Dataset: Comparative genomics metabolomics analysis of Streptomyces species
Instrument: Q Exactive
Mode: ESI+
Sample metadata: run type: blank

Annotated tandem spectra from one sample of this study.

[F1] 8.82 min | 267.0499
207.0289 100 C10H7O5+ (loss of C2H4O2)
131.0341 54 C5H7O4+
113.0236 54 C5H5O3+
171.0288 45 C7H7O5+ (loss of C5H4O2)
267.0500 31 precursor
137.0233 27 C7H5O3+
191.0340 24 C10H7O4+ (loss of C2H4O3)
155.0339 22 C7H7O4+
85.0290 20 C4H5O2+
83.0134 17 C4H3O2+
169.0473 15
145.0495 14
249.0394 13 C12H9O6+ (loss of H2O)
163.0390 10 C9H7O3+
Best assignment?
Best ion formula, uncertain: C12H11O7+. (p = 0.79)

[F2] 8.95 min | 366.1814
366.1845 100 precursor
182.0814 95 C9H12NO3+
225.1385 26 C15H17N2+
140.0706 19 C7H10NO2+
98.0606 18 C5H8NO+
159.0918 12 C10H11N2+
160.0759 11 C10H10NO+
143.0341 6
70.0651 5 C4H8N+
164.0704 5 C9H10NO2+
226.1224 4 C15H16NO+
136.0757 4 C8H10NO+
What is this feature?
Formula C21H23N3O3 ([M+H]+), rings plus double bonds: 12. No structure assigned.

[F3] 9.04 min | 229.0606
229.0613 100 precursor
155.0605 55 C10H7N2+ (loss of C2H2O3)
183.0916 50
183.0557 44 C11H7N2O+ (loss of CH2O2)
201.0663 21 C11H9N2O2+ (loss of CO)
109.0651 17
109.1016 13
70.0659 11
81.0705 9
181.0976 7
123.0809 6
169.0869 5
86.0971 4
107.0858 4
What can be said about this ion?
Likely formula C12H8N2O3 ([M+H]+, ion C12H9N2O3+). (p = 0.95).
Chance of each structure for C12H8N2O3 [M+H]+: 1-hydroxy-9H-pyrido[3,4-b]indole-3-carboxylic acid, O=C(O)c1cc2c([nH]c3ccccc32)c(O)n1, p=0.18 | none of these, p=0.82

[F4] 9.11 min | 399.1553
226.1227 100 C15H16NO+
184.0758 54 C12H10NO+
381.1443 21 C21H21N2O5+ (loss of H2O)
70.0658 16 C4H8N+
339.1343 13 C19H19N2O4+ (loss of C2H4O2)
399.1562 9 precursor
168.0658 7 C8H10NO3+
186.0914 7 C12H12NO+
321.1236 7 C19H17N2O3+ (loss of C2H6O3)
234.0915 5 C16H12NO+
122.0603 4 C7H8NO+
84.0450 4 C4H6NO+
Annotation?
Formula C21H22N2O6 ([M+H]+), rings plus double bonds: 12. No structure assigned.

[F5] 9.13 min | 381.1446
226.1227 100 C15H16NO+
184.0759 67 C12H10NO+
363.1336 34 C21H19N2O4+ (loss of H2O)
381.1455 28 precursor
234.0919 24 C16H12NO+
122.0605 21 C7H8NO+
262.0861 16 C17H12NO2+
168.0660 14 C8H10NO3+
210.0914 13 C14H12NO+
84.0450 12 C4H6NO+
206.0815 10 C11H12NO3+
321.1224 10
186.0917 9 C12H12NO+
339.1341 8 C19H19N2O4+ (loss of C2H2O)
Annotation?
Formula only (level 4): ion C21H21N2O5+; adduct uncertain. Co-elutes with F4, which gives this ion as a fragment: possibly formed in the source.

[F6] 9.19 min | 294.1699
294.1696 100 precursor
140.0343 37 C6H6NO3+
154.0501 14 C7H8NO3+
95.0859 6 C7H11+
234.0844 6
120.0810 5 C8H10N+
180.0654 5 C9H10NO3+
206.0807 5
168.0654 4 C8H10NO3+
249.1599 4
276.1604 4 C16H22NO3+ (loss of H2O)
182.0813 3 C9H12NO3+
253.1414 3
81.0704 3 C6H9+
What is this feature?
The ion is C16H24NO4+. (p = 1.00)

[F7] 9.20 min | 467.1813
366.1575 100 C21H22N2O4+•
160.0758 40 C10H10NO+
182.0813 23 C9H12NO3+
467.1822 12 precursor
226.1226 10 C15H16NO+
365.1502 10 C21H21N2O4+
367.1657 9 C21H23N2O4+
333.1608 8 C21H21N2O2+
361.1557 6 C22H21N2O3+
389.1496 5 C23H21N2O4+ (loss of C2H6O3)
431.1605 4 C25H23N2O5+ (loss of 2 H2O)
Which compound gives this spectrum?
Likely formula C25H26N2O7 ([M+H]+, ion C25H27N2O7+). Another ion of the same compound would help confirm this. (p = 0.73)

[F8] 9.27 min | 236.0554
146.0601 100 C9H8NO+ (loss of C2H2O4)
190.0499 22 C10H8NO3+ (loss of CH2O2)
132.0446 13 C8H6NO+
218.0449 10 C11H8NO4+ (loss of H2O)
174.0551 5 C10H8NO2+ (loss of CH2O3)
236.0556 4 precursor
Which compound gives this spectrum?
Likely formula C11H9NO5 ([M+H]+, ion C11H10NO5+). (p = 0.95)

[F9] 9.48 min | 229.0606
229.0611 100 precursor
155.0604 59 C10H7N2+ (loss of C2H2O3)
183.0555 49 C11H7N2O+ (loss of CH2O2)
201.0661 22 C11H9N2O2+ (loss of CO)
183.0917 16
70.0659 3
Annotation?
Likely formula C12H8N2O3 ([M+H]+, ion C12H9N2O3+). (p = 0.98).
Chance of each structure for C12H8N2O3 [M+H]+: 1-hydroxy-9H-pyrido[3,4-b]indole-3-carboxylic acid, O=C(O)c1cc2c([nH]c3ccccc32)c(O)n1, p=0.19 | none of these, p=0.81

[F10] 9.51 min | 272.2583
254.2479 100 C16H32NO+ (loss of H2O)
272.2585 40 precursor
100.0762 23 C5H10NO+
86.0606 12 C4H8NO+
Annotation?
Likely formula C16H33NO2 ([M+H]+, ion C16H34NO2+). (p = 0.80).
Chance of each structure for C16H33NO2 [M+H]+: CCCCCCCCCCCCN1CCOC(O)C1 (in silico), p=0.11 | none of these, p=0.89

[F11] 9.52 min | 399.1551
226.1226 100 C15H16NO+
184.0758 53 C12H10NO+
381.1443 20 C21H21N2O5+ (loss of H2O)
70.0658 15 C4H8N+
339.1333 12
399.1572 10 precursor
186.0913 7 C12H12NO+
321.1238 6 C19H17N2O3+ (loss of C2H6O3)
168.0656 6 C8H10NO3+
339.1711 4
84.0451 4 C4H6NO+
367.1644 4
363.1337 4 C21H19N2O4+ (loss of 2 H2O)
Identity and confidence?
Best formula C21H22N2O6 as [M+H]+; not identified further.

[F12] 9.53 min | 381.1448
226.1226 100 C15H16NO+
184.0758 61 C12H10NO+
363.1339 41 C21H19N2O4+ (loss of H2O)
234.0915 27 C16H12NO+
122.0604 21 C7H8NO+
381.1453 20 precursor
262.0862 14 C17H12NO2+
210.0916 14 C14H12NO+
168.0657 13 C8H10NO3+
206.0809 12 C11H12NO3+
84.0451 11 C4H6NO+
321.1237 9 C19H17N2O3+ (loss of C2H4O2)
160.0756 7 C10H10NO+
182.0811 7 C9H12NO3+
What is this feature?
The ion is best explained as C21H21N2O5+. May be an in-source fragment of F11.

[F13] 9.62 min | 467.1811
366.1574 100 C21H22N2O4+•
160.0757 40 C10H10NO+
182.0814 21 C9H12NO3+
367.1653 10 C21H23N2O4+
467.1818 8 precursor
365.1497 7 C21H21N2O4+
333.1595 7 C21H21N2O2+
226.1227 7 C15H16NO+
389.1497 5 C23H21N2O4+ (loss of C2H6O3)
361.1549 5 C22H21N2O3+
Which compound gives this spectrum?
Likely formula C25H26N2O7 ([M+H]+, ion C25H27N2O7+). Another ion of the same compound would help confirm this. (p = 0.73)

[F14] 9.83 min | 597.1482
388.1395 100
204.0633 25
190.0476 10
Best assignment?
No annotation.

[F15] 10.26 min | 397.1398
369.1446 100 C20H21N2O5+ (loss of CO)
200.0707 32 C12H10NO2+
96.0813 22 C6H10N+
228.0657 21 C13H10NO3+
184.0760 21 C12H10NO+
379.1288 21 C21H19N2O5+ (loss of H2O)
351.1346 18 C20H19N2O4+ (loss of CH2O2)
182.0813 13 C9H12NO3+
242.1179 11 C15H16NO2+
214.1225 11 C14H16NO+
268.0944 10 C13H16O6+•
236.0919 10 C12H14NO4+
243.0763 10 C13H11N2O3+
136.0755 9 C8H10NO+
Best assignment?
The ion is C21H21N2O6+. (p = 0.98)

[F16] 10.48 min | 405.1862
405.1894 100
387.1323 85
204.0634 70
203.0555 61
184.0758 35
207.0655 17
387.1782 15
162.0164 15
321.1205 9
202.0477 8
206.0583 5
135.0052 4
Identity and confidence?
Unassigned.

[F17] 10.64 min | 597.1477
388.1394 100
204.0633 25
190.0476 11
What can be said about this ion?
Unassigned.

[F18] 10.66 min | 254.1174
95.0497 100 C6H7O+
160.0758 65 C10H10NO+ (loss of C6H6O)
132.0809 19 C9H10N+
132.0446 12 C8H6NO+
254.1180 8 precursor
142.0653 6 C10H8N+
236.1073 5 C16H14NO+ (loss of H2O)
118.0654 5 C8H8N+
Which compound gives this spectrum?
The ion is C16H16NO2+. (p = 0.99)

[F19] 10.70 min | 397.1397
369.1447 100 C20H21N2O5+ (loss of CO)
96.0814 20 C6H10N+
200.0706 18 C12H10NO2+
228.0656 16 C13H10NO3+
351.1339 16 C20H19N2O4+ (loss of CH2O2)
184.0761 16 C12H10NO+
243.0768 15 C13H11N2O3+
379.1281 14
182.0816 14 C9H12NO3+
268.0966 12 C16H14NO3+
236.0911 12
397.1351 8
136.0763 8 C8H10NO+
361.1186 7 C21H17N2O4+ (loss of 2 H2O)
Best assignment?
The ion is C21H21N2O6+. (p = 0.98)

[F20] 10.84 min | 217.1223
111.0444 100 C6H7O2+
171.1168 71 C13H15+ (loss of CH2O2)
157.1012 62 C12H13+ (loss of C2H4O2)
217.1223 50 precursor
189.1275 44 C13H17O+ (loss of CO)
199.1118 30 C14H15O+ (loss of H2O)
156.0934 29 C12H12+•
131.0858 14 C10H11+ (loss of C4H6O2)
142.0778 14 C11H10+•
175.1119 14 C12H15O+ (loss of C2H2O)
83.0498 12 C5H7O+
157.0414 11
173.1324 9 C13H17+ (loss of CO2)
119.0856 7 C9H11+ (loss of C5H6O2)
Identity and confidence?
The ion is C14H17O2+. (p = 1.00)

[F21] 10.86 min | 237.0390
237.0392 100 precursor
191.0339 86 C10H7O4+ (loss of CH2O2)
135.0441 43 C8H7O2+
163.0388 15 C9H7O3+ (loss of C2H2O3)
146.0599 8
181.0491 7 C9H9O4+ (loss of C2O2)
137.0596 6 C8H9O2+ (loss of C3O4)
95.0861 5
107.0860 5
137.0962 5
219.0655 5
179.1065 4
91.0546 4 C7H7+
119.0856 4
What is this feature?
Likely formula C11H8O6 ([M+H]+, ion C11H9O6+). (p = 0.97).
Chance of each structure for C11H8O6 [M+H]+: 6-Methoxy-8-hydroxyisocoumarin-3-carboxylic acid, COc1cc(O)c2c(=O)oc(C(=O)O)cc2c1, p=0.16 | none of these, p=0.84

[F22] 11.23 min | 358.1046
229.0610 100 C12H9N2O3+
116.0710 86 C5H10NO2+
257.0558 73 C13H9N2O4+
70.0658 48 C4H8N+
86.0970 32
340.0923 30
183.0553 15 C11H7N2O+
312.0976 11 C16H14N3O4+ (loss of CH2O2)
358.1034 10 precursor
185.0712 10 C11H9N2O+
88.0764 10
296.1028 8 C16H14N3O3+ (loss of CH2O3)
166.0863 6 C9H12NO2+
294.0861 5
Best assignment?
Likely formula C17H15N3O6 ([M+H]+, ion C17H16N3O6+). Likely class: Harmala alkaloids. (p = 0.99)

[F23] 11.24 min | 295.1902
221.1173 100 C13H17O3+ (loss of C4H10O)
85.0290 84 C4H5O2+
101.0238 39 C4H5O3+
175.1118 39 C12H15O+
193.1224 28 C12H17O2+
295.1900 27 precursor
239.1279 25 C13H19O4+ (loss of C4H8)
139.1118 24 C9H15O+
133.1013 15 C10H13+
165.0547 14 C9H9O3+
83.0862 14 C6H11+
137.0598 13 C8H9O2+
203.1068 13
161.0961 11 C11H13O+
Identity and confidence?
Likely formula C17H26O4 ([M+H]+, ion C17H27O4+). (p = 0.87)

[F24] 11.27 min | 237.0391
237.0394 100 precursor
191.0340 88 C10H7O4+ (loss of CH2O2)
135.0441 41 C8H7O2+
163.0390 9 C9H7O3+ (loss of C2H2O3)
181.0493 6 C9H9O4+ (loss of C2O2)
What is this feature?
Likely formula C11H8O6 ([M+H]+, ion C11H9O6+). (p = 0.96).
Chance of each structure for C11H8O6 [M+H]+: 6-Methoxy-8-hydroxyisocoumarin-3-carboxylic acid, COc1cc(O)c2c(=O)oc(C(=O)O)cc2c1, p=0.16 | none of these, p=0.84

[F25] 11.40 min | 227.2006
95.0861 100 C7H11+
109.1016 98 C8H13+
151.1482 71 C11H19+ (loss of C3H8O2)
191.1796 61 C14H23+ (loss of 2 H2O)
121.1015 58 C9H13+
149.1326 48 C11H17+ (loss of C3H10O2)
135.1170 44
107.0860 40 C8H11+
123.1171 39 C9H15+
83.0862 34 C6H11+
81.0705 30 C6H9+
85.0654 20 C5H9O+
93.0705 17 C7H9+
99.0810 11 C6H11O+
What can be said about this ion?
Likely formula C14H26O2 ([M+H]+, ion C14H27O2+). (p = 0.95)

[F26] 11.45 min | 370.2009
107.0496 100 C7H7O+
352.1919 67 C22H26NO3+ (loss of H2O)
109.1015 19 C8H13+
246.1498 18 C15H20NO2+
370.2015 16 precursor
229.0603 16
136.0758 15 C8H10NO+
216.0664 10 C12H10NO3+
183.0921 9
257.0561 9
248.0554 8
147.1171 8 C11H15+
324.1337 8
107.0860 8 C8H11+
What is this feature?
The ion is C22H28NO4+. (p = 1.00)

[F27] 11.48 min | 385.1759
353.1498 100 C20H21N2O4+ (loss of CH4O)
325.1548 85 C19H21N2O3+ (loss of C2H4O2)
182.0814 51 C9H12NO3+
367.1652 49 C21H23N2O4+ (loss of H2O)
144.0809 48 C10H10N+
307.1444 26 C19H19N2O2+ (loss of C2H6O3)
335.1391 23 C20H19N2O3+ (loss of CH6O2)
184.1121 23 C13H14N+
151.0390 23 C8H7O3+
146.0602 22 C9H8NO+
140.0343 16 C6H6NO3+
265.1338 13 C17H17N2O+
186.1279 10 C13H16N+
229.0612 9 C12H9N2O3+
Identity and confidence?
Likely formula C21H24N2O5 ([M+H]+, ion C21H25N2O5+). (p = 0.95)

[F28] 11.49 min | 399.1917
339.1703 100 C20H23N2O3+ (loss of C2H4O2)
367.1657 85 C21H23N2O4+ (loss of CH4O)
182.0814 65 C9H12NO3+
158.0966 61 C11H12N+
226.1227 45 C15H16NO+
184.0757 27 C12H10NO+
70.0659 23 C4H8N+
143.0731 17 C10H9N+•
160.0759 15 C10H10NO+
321.1593 14 C17H23NO5+•
363.1338 13
200.1435 13 C14H18N+
140.0344 12 C6H6NO3+
381.1455 12
What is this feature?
Formula only (level 4): C22H26N2O5, [M+H]+.

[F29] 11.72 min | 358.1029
229.0609 100 C12H9N2O3+
257.0559 74 C13H9N2O4+
116.0709 58 C5H10NO2+
340.0925 32 C17H14N3O5+ (loss of H2O)
70.0659 31 C4H8N+
86.0971 18
183.0556 15 C11H7N2O+
312.0947 12
185.0710 11 C11H9N2O+
358.1023 10 precursor
296.1034 8 C16H14N3O3+ (loss of CH2O3)
166.0859 6 C9H12NO2+
294.0872 5 C16H12N3O3+ (loss of CH2O2 + H2O)
148.0760 5 C9H10NO+
Identity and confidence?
Likely formula C17H15N3O6 ([M+H]+, ion C17H16N3O6+). Likely class: Harmala alkaloids. (p = 0.99)

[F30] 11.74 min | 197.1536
141.0911 100 C8H13O2+ (loss of C4H8)
197.1538 83 precursor
95.0860 16 C7H11+
72.0814 14
83.0498 11 C5H7O+
70.0658 9
109.1016 8 C8H13+ (loss of C4H8O2)
138.0632 7
169.1335 7
98.0605 6
151.1480 5 C11H19+ (loss of CH2O2)
123.0806 4 C8H11O+ (loss of C4H10O)
124.1123 4
Which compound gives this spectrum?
Likely formula C12H20O2 ([M+H]+, ion C12H21O2+). (p = 0.95)

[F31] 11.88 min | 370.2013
352.1913 100 C22H26NO3+ (loss of H2O)
107.0496 82 C7H7O+
136.0759 58 C8H10NO+
216.0656 54 C12H10NO3+
248.0553 51
370.2002 39 precursor
235.1333 37 C14H19O3+
230.0812 31 C13H12NO3+
111.0810 25 C7H11O+
296.1274 21
167.1432 20 C11H19O+
204.0656 20 C11H10NO3+
246.1491 18 C15H20NO2+
109.1016 17 C8H13+
What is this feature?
The ion is C22H28NO4+. (p = 1.00)

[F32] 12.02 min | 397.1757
184.0758 100 C12H10NO+
182.0814 62 C9H12NO3+
397.1764 45 precursor
140.0707 12 C7H10NO2+
98.0605 8 C5H8NO+
365.1495 7 C21H21N2O4+ (loss of CH4O)
226.1228 6 C15H16NO+
143.0341 5 C6H7O4+
Identity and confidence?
C22H25N2O5+ fits the precursor and fragments; [M+H]+ of C22H24N2O5. Structure not assigned.

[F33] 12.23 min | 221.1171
165.0546 100 C9H9O3+ (loss of C4H8)
221.1169 98 precursor
161.0961 89 C11H13O+ (loss of C2H4O2)
179.1066 83 C11H15O2+ (loss of C2H2O)
137.0597 34 C8H9O2+ (loss of C5H8O)
203.1067 22 C13H15O2+ (loss of H2O)
175.1115 20 C12H15O+ (loss of CH2O2)
105.0702 16 C8H9+
133.1013 15 C10H13+ (loss of C3H4O3)
121.0650 10 C8H9O+
119.0855 10 C9H11+
161.1324 10
193.1221 8 C12H17O2+ (loss of CO)
91.0545 8 C7H7+
Best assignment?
Likely formula C13H16O3 ([M+H]+, ion C13H17O3+). (p = 0.80).
Chance of each structure for C13H16O3 [M+H]+: CC(=O)C=CC12OC1(C)C=CC(=O)C2(C)C, p=0.29 | 7-tert-butyl-1-oxaspiro[4.5]deca-6,9-diene-2,8-dione, CC(C)(C)C1=CC2(C=CC1=O)CCC(=O)O2, p=0.05 | none of these, p=0.66
